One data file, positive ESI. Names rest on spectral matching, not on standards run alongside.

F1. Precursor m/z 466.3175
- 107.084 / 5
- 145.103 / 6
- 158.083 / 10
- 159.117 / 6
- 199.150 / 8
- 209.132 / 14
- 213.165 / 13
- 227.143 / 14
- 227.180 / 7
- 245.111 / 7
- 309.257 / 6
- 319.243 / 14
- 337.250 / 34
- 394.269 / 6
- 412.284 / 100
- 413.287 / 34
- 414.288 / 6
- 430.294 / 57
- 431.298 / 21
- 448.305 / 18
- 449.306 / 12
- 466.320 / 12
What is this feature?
Neutral formula C26H43NO6 ([M+H]+); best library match glycocholic acid, SMILES CC(CCC(=O)NCC(=O)O)C1CCC2C3C(O)CC4CC(O)CCC4(C)C3CC(O)C12C. Compound class: Steroids and steroid derivatives. RT 316 s.
Peak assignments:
  466.320: C26H44NO6+ (precursor)
  448.305: C26H42NO5+ loss of H2O
  430.294: C26H40NO4+ loss of 2 H2O
  412.284: C26H38NO3+ loss of 3 H2O
  319.243: C24H31+
  227.180: C17H23+
  227.143: C16H19O+
  213.165: C16H21+
  209.132: C16H17+
  159.117: C12H15+

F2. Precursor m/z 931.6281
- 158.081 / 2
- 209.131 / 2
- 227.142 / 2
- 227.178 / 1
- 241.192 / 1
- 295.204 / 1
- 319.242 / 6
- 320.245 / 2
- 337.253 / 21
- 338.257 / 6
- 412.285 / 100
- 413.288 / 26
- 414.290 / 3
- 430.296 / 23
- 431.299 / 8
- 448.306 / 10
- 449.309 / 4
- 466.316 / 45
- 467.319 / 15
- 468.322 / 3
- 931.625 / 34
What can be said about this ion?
Ion formula C52H87N2O12+; adduct and structure open. Class: Steroids and steroid derivatives. RT 339 s.
Peak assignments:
  931.625: C52H87N2O12+ (precursor)
  466.316: C26H44NO6+
  448.306: C26H42NO5+
  430.296: C26H40NO4+
  412.285: C26H38NO3+
  337.253: C24H33O+
  319.242: C24H31+

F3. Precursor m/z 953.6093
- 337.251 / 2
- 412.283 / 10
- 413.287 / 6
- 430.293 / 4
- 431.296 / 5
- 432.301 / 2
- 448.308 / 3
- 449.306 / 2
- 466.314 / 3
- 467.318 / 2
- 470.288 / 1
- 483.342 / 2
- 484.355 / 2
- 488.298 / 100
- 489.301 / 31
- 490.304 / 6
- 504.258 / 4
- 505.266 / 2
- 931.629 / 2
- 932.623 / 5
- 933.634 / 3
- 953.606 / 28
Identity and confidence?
Ion formula C52H86N2NaO12+; adduct and structure open. Class: Steroids and steroid derivatives. RT 339 s.

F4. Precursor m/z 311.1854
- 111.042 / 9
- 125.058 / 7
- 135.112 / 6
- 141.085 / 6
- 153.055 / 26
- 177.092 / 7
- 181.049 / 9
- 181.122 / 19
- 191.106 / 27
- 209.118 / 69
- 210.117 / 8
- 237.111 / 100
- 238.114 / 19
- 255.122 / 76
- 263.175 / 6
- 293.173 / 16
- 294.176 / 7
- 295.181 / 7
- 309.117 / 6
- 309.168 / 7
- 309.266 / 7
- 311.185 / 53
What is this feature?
Ion C17H27O5+, likely [M+H]+ of C17H26O5; structure open. RT 350 s.
Peak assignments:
  311.185: C17H27O5+ (precursor)
  293.173: C17H25O4+ loss of H2O
  255.122: C13H19O5+ loss of C4H8
  237.111: C13H17O4+ loss of C4H10O
  209.118: C12H17O3+
  191.106: C12H15O2+
  181.122: C11H17O2+
  181.049: C9H9O4+
  177.092: C11H13O2+
  153.055: C8H9O3+

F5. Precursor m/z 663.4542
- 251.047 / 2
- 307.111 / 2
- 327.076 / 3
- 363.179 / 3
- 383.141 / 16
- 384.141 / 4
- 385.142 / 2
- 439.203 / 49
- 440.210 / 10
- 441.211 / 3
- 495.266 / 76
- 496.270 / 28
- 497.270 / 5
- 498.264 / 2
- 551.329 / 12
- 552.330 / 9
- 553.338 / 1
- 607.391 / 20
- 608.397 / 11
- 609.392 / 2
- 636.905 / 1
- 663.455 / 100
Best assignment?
[M+H]+, C42H63O4P, CC(C)(C)c1ccc(OP(=O)(Oc2ccc(C(C)(C)C)cc2C(C)(C)C)Oc2ccc(C(C)(C)C)cc2C(C)(C)C)c(C(C)(C)C)c1, Tris(2,4-di-tert-butylphenyl)phosphate [level 2]. Class: Organic acids and derivatives > Organic phosphoric acids and derivatives. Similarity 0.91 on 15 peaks. RT 767 s.
Peak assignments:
  663.455: C42H64O4P+ (precursor)
  607.391: C38H56O4P+ loss of C4H8
  551.329: C34H48O4P+
  495.266: C30H40O4P+
  439.203: C26H32O4P+
  383.141: C22H24O4P+
  327.076: C18H16O4P+

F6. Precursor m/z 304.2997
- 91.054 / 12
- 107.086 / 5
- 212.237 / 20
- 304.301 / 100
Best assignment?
Ion formula C21H38N+; adduct and structure open. Class: Benzene and substituted derivatives. RT 799 s.
Peak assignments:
  304.301: C21H38N+ (precursor)
  212.237: C14H30N+ loss of C7H8
  107.086: C8H11+
  91.054: C7H7+

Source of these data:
Organism or sample type: Tunicata
Mass spectrometer: Bruker Maxis qTOF
Preparation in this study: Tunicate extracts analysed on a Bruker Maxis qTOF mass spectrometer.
This injection: method: Bruker Maxis qTOF; material: tunicate extract; setting: South Africa marine collection
Title: South African Tunicate Collection
Repository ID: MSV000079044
